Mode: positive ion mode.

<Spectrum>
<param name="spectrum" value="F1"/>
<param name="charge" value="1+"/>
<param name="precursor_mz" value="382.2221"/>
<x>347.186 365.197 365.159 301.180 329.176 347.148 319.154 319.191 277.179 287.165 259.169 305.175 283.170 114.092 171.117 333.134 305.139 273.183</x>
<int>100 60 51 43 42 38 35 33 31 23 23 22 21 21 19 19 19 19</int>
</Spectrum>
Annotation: Composition C20H32NO6+; not identified further. Confidence 1.00. Observed at 458 s.

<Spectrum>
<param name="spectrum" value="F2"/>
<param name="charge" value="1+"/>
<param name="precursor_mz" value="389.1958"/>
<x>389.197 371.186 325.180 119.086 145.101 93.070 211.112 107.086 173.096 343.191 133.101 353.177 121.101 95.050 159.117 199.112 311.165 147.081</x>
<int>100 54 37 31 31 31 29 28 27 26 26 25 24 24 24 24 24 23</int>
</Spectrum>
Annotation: Composition C22H29O6+; not identified further. Confidence 1.00. Observed at 461 s.

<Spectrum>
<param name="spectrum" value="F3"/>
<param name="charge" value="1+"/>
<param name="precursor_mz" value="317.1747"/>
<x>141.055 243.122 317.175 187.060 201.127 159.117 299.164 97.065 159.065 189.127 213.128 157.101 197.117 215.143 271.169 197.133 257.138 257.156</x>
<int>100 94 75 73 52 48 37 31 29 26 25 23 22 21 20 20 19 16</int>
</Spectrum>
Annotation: Composition C19H25O4+; not identified further. Confidence 0.99. Observed at 462 s.

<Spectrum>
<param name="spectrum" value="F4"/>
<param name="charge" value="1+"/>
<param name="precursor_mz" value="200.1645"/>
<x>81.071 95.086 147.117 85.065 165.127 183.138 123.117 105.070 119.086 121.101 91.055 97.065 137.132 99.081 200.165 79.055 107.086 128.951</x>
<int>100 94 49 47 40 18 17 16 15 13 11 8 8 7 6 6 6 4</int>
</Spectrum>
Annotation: Composition C11H22NO2+; not identified further. Confidence 0.96. Observed at 462 s.

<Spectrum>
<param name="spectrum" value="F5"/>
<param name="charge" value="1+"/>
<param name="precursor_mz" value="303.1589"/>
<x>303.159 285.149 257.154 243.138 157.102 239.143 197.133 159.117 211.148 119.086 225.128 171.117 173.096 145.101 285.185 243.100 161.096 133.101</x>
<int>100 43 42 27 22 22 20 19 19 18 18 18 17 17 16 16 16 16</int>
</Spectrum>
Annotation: Composition C18H23O4+; not identified further. Confidence 1.00. Observed at 462 s.

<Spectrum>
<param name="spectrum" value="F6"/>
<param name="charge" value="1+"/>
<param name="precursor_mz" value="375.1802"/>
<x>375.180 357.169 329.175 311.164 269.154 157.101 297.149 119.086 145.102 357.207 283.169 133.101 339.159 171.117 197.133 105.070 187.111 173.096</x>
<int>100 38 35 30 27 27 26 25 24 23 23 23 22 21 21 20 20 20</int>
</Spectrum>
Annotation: Composition C21H27O6+; not identified further. Confidence 1.00. Observed at 463 s.

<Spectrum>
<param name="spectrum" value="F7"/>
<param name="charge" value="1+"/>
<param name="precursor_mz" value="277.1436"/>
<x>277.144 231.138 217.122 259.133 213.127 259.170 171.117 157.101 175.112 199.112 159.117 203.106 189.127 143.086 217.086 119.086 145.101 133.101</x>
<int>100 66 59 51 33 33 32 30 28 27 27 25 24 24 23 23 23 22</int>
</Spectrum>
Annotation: Composition C16H21O4+; not identified further. Confidence 1.00. Observed at 465 s.

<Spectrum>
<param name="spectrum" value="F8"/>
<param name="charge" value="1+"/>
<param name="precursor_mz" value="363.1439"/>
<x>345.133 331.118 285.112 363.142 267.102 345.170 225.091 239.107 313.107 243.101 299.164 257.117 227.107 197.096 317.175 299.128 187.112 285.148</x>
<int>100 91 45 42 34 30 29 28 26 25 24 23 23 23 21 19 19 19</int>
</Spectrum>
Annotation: Composition C19H23O7+; not identified further. Confidence 1.00. Observed at 467 s.

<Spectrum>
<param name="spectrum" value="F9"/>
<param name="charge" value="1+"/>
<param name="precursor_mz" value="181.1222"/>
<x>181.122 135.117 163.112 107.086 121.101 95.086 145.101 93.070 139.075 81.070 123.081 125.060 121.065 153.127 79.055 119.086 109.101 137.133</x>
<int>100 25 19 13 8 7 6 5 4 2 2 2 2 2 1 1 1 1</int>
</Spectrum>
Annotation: [M+H]+ of Dihydroactinidiolide (C11H16O2); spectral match. CC1(C)CCCC2(C)OC(=O)C=C12. Class: Organoheterocyclic compounds > Benzofurans. Observed at 468 s.

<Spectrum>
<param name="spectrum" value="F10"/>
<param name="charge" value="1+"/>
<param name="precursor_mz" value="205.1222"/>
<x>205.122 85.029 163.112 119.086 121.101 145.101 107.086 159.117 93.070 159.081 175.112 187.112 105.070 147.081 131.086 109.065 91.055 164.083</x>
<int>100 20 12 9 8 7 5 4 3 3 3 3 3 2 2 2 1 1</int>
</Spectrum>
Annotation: Composition C13H17O2+; not identified further. Confidence 1.00. Observed at 470 s.

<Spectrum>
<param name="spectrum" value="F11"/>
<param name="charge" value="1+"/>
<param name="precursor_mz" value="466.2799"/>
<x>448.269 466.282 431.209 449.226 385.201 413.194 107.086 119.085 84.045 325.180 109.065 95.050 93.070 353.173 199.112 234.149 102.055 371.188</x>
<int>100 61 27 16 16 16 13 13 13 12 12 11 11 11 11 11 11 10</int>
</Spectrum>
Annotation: Tentative composition C25H40NO7+. Confidence 0.88. Observed at 471 s.

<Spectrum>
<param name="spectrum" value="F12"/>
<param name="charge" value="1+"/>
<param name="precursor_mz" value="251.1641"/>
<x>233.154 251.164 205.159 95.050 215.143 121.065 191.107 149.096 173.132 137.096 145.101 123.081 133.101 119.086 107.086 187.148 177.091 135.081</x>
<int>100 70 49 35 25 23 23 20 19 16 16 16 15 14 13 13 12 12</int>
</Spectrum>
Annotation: Likely formula C15H22O3 ([M+H]+, ion C15H23O3+). Confidence 0.92. Observed at 471 s.

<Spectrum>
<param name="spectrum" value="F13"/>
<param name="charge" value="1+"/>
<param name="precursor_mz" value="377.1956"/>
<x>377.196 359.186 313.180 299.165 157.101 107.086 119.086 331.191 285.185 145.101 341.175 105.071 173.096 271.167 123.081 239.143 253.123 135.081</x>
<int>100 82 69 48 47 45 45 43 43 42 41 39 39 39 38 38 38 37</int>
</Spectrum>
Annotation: Likely formula C21H28O6 ([M+H]+, ion C21H29O6+). Confidence 0.86. Observed at 471 s.

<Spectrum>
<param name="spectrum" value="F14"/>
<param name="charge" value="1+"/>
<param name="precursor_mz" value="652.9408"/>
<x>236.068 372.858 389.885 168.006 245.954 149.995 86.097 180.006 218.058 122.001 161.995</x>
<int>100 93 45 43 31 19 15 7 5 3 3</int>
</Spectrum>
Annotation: Not annotated. Observed at 472 s.

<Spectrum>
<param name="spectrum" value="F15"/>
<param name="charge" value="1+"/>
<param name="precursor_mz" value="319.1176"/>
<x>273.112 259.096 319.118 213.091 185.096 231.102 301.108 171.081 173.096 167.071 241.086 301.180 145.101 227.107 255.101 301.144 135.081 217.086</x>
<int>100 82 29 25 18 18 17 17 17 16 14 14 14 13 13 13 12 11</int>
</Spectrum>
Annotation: Likely formula C17H18O6 ([M+H]+, ion C17H19O6+). Confidence 0.85. Observed at 475 s.

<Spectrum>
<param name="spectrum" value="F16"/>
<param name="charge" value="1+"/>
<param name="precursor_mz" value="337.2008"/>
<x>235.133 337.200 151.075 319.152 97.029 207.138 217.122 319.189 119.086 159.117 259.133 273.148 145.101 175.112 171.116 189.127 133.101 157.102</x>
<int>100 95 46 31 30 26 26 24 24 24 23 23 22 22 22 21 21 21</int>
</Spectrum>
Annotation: Composition C19H29O5+; not identified further. Confidence 1.00. Observed at 478 s.

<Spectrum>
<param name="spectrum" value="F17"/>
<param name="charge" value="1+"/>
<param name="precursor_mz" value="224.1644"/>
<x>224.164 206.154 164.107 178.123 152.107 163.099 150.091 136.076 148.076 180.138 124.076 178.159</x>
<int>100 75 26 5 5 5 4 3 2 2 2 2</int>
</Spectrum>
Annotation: Likely formula C13H21NO2 ([M+H]+, ion C13H22NO2+). Confidence 0.86. Observed at 480 s.

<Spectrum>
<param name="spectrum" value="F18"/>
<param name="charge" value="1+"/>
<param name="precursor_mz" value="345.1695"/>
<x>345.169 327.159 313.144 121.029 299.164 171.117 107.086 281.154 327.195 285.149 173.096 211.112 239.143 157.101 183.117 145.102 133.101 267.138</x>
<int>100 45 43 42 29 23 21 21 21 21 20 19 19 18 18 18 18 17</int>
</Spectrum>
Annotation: Composition C20H25O5+; not identified further. Confidence 1.00. Observed at 481 s.

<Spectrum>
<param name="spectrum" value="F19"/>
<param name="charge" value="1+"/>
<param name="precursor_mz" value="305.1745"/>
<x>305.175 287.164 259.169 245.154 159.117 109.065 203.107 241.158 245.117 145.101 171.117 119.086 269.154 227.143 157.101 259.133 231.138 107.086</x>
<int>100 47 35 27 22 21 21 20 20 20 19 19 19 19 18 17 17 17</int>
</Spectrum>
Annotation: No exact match. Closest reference: parthenolide, C=C1C(=O)OC2C1CCC(C)=CCCC1(C)OC21 ([M+H]+ 249.1485), shifted by +56.0262 (+C3H4O). So [M+H]+ of C18H24O4. The link is tentative. Observed at 481 s.

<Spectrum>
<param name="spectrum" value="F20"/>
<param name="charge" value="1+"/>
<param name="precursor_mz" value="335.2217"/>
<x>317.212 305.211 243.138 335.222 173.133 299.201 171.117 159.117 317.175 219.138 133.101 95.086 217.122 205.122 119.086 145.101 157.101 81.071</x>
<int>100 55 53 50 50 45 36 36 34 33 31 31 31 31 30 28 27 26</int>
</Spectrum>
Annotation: Composition C20H31O4+; not identified further. Confidence 1.00. Observed at 483 s.

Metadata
Source given for the study: environmental samples
Instrument: Q Exactive
Preparation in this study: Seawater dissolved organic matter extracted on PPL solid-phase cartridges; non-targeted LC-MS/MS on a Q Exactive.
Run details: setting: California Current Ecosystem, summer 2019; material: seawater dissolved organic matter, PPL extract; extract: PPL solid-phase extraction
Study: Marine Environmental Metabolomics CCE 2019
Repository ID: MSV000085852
